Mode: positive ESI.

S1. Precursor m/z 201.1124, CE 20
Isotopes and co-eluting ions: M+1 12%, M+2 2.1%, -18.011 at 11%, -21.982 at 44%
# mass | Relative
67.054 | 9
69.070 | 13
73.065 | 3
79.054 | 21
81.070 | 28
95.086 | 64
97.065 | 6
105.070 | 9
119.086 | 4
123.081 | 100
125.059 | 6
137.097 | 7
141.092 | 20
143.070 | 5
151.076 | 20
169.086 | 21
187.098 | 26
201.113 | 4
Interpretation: Peaks explained: 187.098 C9H15O4+, 123.081 C8H11O+, 95.086 C7H11+, 81.070 C6H9+. Composition C10H17O4+; not identified further. Confidence 0.92. Retention time: 2.6 min.

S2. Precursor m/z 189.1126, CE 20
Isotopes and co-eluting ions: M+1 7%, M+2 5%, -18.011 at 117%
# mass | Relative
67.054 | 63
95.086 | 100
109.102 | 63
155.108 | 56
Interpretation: Composition C9H17O4+; not identified further. Another ion of the same compound would help confirm this. Confidence 0.91. Retention time: 2.5 min.

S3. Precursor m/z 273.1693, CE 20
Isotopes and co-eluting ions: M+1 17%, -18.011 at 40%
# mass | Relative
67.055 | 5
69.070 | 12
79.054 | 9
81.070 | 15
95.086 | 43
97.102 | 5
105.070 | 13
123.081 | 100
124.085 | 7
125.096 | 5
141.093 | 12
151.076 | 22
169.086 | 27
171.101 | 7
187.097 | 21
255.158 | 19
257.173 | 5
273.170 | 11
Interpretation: Main product ions: 123.081 C8H11O+, 95.086 C7H11+. Composition C14H25O5+; not identified further. Confidence 0.99. Retention time: 2.8 min.

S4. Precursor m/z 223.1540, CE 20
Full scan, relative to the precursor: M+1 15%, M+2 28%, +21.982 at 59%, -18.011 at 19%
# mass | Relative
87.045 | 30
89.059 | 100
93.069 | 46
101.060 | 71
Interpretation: Composition C10H23O5+; not identified further. Confidence 0.93. Retention time: 2.4 min.

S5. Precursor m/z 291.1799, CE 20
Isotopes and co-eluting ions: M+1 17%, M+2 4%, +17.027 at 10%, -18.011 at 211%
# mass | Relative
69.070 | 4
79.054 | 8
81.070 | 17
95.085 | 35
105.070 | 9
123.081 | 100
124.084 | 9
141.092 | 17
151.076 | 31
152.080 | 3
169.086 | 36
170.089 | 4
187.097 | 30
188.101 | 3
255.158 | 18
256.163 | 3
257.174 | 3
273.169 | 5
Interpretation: Ion C14H27O6+, likely [M+H]+ of C14H26O6; structure open. Confidence 0.99. Retention time: 2.8 min.

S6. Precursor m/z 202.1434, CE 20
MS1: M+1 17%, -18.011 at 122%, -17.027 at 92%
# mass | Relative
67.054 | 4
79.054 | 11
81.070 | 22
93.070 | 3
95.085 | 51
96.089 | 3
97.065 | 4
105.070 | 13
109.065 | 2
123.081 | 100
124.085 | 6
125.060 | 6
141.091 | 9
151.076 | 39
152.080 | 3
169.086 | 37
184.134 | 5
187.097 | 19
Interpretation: Fragments: 123.081 C8H11O+, 95.085 C7H11+. Composition C10H20NO3+; not identified further. Confidence 0.99. Retention time: 3.0 min.

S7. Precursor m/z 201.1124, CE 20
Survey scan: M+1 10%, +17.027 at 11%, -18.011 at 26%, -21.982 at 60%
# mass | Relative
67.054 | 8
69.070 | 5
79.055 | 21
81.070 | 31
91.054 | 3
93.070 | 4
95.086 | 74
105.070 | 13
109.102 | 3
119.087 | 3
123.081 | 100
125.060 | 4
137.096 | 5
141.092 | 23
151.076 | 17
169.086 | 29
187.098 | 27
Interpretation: Fragment formulas: 123.081 C8H11O+, 95.086 C7H11+. Composition C10H17O4+; not identified further. Confidence 0.92. Retention time: 2.6 min.

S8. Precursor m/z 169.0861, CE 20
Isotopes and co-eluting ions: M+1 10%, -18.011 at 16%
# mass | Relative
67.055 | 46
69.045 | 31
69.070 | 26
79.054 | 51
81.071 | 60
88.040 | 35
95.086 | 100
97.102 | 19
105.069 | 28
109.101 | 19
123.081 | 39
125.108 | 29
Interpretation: Fragments: 95.086 C7H11+, 81.071 C6H9+, 79.054 C6H7+, 67.055 C5H7+. Composition C9H13O3+; not identified further. Confidence 0.99. Co-elutes with S7, which gives this ion as a fragment: possibly formed in the source. Retention time: 2.6 min.

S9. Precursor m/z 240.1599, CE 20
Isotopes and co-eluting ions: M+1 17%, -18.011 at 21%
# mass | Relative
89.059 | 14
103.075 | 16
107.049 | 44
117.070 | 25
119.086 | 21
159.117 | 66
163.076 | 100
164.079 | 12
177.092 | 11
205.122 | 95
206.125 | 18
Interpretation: Fragments: 205.122 C13H17O2+, 163.076 C10H11O2+, 159.117 C12H15+. Level 3: C13H18O3 | [M+NH4]+ | 2-Hydroxyibuprofen or isomer | CC(C(=O)O)c1ccc(CC(C)(C)O)cc1. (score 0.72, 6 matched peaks). Retention time: 2.6 min.

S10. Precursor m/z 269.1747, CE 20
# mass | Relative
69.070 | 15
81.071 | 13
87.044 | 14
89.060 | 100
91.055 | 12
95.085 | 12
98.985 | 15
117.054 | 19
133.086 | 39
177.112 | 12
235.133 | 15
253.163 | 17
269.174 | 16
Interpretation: Composition C15H25O4+; not identified further. Another ion of the same compound would help confirm this. Confidence 0.94. Retention time: 2.7 min.

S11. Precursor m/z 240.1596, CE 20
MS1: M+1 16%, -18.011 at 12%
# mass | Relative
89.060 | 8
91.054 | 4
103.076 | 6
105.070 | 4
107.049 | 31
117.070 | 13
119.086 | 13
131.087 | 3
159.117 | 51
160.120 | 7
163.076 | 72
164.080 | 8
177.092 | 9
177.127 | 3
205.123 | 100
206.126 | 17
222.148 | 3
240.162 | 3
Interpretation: Peaks explained: 205.123 C13H17O2+, 163.076 C10H11O2+, 159.117 C12H15+, 107.049 C7H7O+. Formula C13H18O3, ion [M+NH4]+. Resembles 2-Hydroxyibuprofen (c1cc(C(C)C(=O)O)ccc1CC(C)(C)O) but not peak for peak; possibly an isomer. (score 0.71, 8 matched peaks). Retention time: 2.7 min.

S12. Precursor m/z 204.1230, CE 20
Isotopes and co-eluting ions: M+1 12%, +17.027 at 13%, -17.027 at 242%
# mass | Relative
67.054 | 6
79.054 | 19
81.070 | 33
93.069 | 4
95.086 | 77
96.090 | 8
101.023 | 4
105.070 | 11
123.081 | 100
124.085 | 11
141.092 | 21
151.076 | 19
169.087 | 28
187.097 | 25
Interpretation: Assigned ions: 187.097 C9H15O4+, 169.087 C9H13O3+, 141.092 C8H13O2+, 123.081 C8H11O+, 95.086 C7H11+, 81.070 C6H9+. Composition C9H18NO4+; not identified further. Confidence 1.00. Retention time: 2.5 min.

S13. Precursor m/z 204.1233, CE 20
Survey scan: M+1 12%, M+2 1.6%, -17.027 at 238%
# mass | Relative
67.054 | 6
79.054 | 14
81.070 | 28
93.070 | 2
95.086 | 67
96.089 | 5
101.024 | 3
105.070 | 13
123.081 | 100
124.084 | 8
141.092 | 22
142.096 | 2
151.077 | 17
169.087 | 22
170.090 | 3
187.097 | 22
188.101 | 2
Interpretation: Main product ions: 123.081 C8H11O+, 95.086 C7H11+. Ion C9H18NO4+, likely [M+NH4]+ of C9H14O4; structure open. Confidence 0.96. Retention time: 2.6 min.

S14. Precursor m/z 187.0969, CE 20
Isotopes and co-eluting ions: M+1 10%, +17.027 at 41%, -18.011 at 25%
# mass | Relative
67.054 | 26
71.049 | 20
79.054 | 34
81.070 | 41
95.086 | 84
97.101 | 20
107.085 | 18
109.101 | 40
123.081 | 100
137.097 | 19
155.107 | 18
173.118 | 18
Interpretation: Main product ions: 123.081 C8H11O+, 109.101 C8H13+, 95.086 C7H11+, 81.070 C6H9+, 79.054 C6H7+, 67.054 C5H7+. Ion C9H15O4+, likely [M+H]+ of C9H14O4; structure open. Confidence 0.92. Retention time: 2.5 min.

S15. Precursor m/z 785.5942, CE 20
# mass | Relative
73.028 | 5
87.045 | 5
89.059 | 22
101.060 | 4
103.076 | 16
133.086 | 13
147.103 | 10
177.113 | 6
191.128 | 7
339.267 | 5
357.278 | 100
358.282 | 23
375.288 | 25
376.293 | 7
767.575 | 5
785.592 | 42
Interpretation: Assigned ions: 767.575 C48H79O7+, 375.288 C24H39O3+, 357.278 C24H37O2+, 191.128 C9H19O4+, 147.103 C7H15O3+, 103.076 C5H11O2+. Composition C48H81O8+; not identified further. Confidence 0.99. Retention time: 3.0 min.
Structure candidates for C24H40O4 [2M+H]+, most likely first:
  0.24 Deoxycholic acid, CC(CCC(=O)O)C1CCC2C3CCC4CC(O)CCC4(C)C3CC(O)C12C
  0.08 ChenoDeoxyCholic acid, CC(CCC(=O)O)C1CCC2C3C(O)CC4CC(O)CCC4(C)C3CCC12C
  0.07 CC(CCC(=O)O)C1CCC2C3CCC4CC(O)CCC4(C)C3C(O)CC12C
  0.07 CC(CCC(=O)O)C1CCC2C1C(C)CC1C2C(O)CC2CC(O)CCC21C
  0.06 Isodeoxycholic acid, CC(CCC(=O)O)C1CCC2C3C(O)CC4CCCCC4(C)C3CC(O)C12C
  0.48 something else

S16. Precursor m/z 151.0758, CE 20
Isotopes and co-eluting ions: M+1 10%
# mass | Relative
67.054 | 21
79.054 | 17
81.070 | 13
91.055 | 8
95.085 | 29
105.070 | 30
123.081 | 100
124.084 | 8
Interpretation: Assigned ions: 123.081 C8H11O+, 105.070 C8H9+, 95.085 C7H11+. Composition C9H11O2+; not identified further. Confidence 1.00. Retention time: 2.7 min.

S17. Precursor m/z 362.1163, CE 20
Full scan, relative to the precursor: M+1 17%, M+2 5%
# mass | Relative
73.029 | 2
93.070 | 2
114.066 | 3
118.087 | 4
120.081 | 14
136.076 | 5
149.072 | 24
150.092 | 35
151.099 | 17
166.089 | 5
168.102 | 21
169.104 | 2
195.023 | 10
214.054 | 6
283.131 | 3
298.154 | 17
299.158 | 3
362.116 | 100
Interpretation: Fragment formulas: 150.092 C9H12NO+, 149.072 C8H9N2O+. C17H19N3O4S, [M+H]+: Omeprazole sulfone or an isomer (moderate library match). COc1ccc2[nH]c(S(=O)(=O)Cc3ncc(C)c(OC)c3C)nc2c1. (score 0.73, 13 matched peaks). Retention time: 2.5 min.

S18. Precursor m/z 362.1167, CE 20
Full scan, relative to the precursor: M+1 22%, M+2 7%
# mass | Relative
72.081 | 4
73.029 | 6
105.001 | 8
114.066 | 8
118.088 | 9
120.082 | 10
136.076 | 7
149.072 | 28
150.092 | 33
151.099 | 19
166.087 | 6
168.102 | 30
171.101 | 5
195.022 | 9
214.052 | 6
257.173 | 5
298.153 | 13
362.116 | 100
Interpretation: Fragments: 298.153 C17H20N3O2+, 168.102 C9H14NO2+, 150.092 C9H12NO+, 149.072 C8H9N2O+, 120.082 C8H10N+, 118.088 C5H12NO2+. Omeprazole sulfone, COc1ccc2nc(S(=O)(=O)Cc3ncc(C)c(OC)c3C)[nH]c2c1; C17H19N3O4S, [M+H]+. No standard was run. Confidence 0.92. Retention time: 2.4 min.
Structure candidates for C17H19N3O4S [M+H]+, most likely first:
  0.92 Omeprazole sulfone, COc1ccc2nc(S(=O)(=O)Cc3ncc(C)c(OC)c3C)[nH]c2c1
  0.08 something else

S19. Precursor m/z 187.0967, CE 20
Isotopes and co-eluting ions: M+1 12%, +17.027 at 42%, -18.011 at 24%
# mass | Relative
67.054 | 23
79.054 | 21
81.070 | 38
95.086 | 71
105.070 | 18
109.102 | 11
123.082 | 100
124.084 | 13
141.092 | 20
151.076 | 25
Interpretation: Peaks explained: 151.076 C9H11O2+, 123.082 C8H11O+, 95.086 C7H11+, 81.070 C6H9+. Composition C9H15O4+; not identified further. Confidence 1.00. Retention time: 2.6 min.

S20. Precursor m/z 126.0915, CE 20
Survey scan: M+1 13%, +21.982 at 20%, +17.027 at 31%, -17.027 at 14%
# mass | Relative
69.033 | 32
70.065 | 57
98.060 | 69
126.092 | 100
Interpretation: Fragment formulas: 98.060 C5H8NO+, 70.065 C4H8N+, 69.033 C4H5O+. Composition C7H12NO+; not identified further. May be an in-source fragment. Confidence 1.00. Retention time: 3.3 min.

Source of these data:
Source: Homo sapiens
MS platform: Bruker Impact II QqTOF
Material: serum
Clinical group: compensated NAFLD-related cirrhosis
Method: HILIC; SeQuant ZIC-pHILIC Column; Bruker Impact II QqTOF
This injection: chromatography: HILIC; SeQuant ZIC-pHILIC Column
Project: Cirrhosis-related metabolomics study
Repository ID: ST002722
